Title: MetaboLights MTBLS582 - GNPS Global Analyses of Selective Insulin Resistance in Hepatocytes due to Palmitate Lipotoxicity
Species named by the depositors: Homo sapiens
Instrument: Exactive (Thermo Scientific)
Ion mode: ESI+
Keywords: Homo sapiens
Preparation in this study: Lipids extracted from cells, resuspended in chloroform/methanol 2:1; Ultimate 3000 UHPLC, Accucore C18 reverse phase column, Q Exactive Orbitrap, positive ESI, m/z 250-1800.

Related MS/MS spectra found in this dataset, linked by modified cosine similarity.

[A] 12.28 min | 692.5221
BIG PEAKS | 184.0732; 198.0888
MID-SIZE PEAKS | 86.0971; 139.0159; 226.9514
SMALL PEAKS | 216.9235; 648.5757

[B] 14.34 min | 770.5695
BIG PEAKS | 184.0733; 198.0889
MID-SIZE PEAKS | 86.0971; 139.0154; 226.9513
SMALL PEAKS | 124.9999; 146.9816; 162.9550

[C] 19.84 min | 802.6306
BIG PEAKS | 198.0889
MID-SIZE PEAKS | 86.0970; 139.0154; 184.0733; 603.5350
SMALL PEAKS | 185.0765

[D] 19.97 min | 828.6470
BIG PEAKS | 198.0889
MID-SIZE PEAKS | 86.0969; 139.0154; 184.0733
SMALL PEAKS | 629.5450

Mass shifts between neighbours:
B vs A: delta m/z 78.0474, +C6H6
D vs B: delta m/z 58.0775, +C4H10
D vs C: delta m/z 26.0164, +C2H2

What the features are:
B: Fragment formulas: 198.0889 C6H17NO4P+, 184.0733 C5H15NO4P+, 86.0971 C5H12N+. Tentative composition C43H81NO8P+.
A: [M+H]+ of PC 29:0, C37H74NO8P (rule-based lipid annotation). Sum composition; the individual chains are not resolved.
D: Tentative composition C47H91NO8P+.
C: Assigned ions: 198.0889 C6H17NO4P+, 184.0733 C5H15NO4P+, 139.0154 C3H8O4P+. Ion C45H89NO8P+, likely [M+H]+ of C45H88NO8P; structure open.
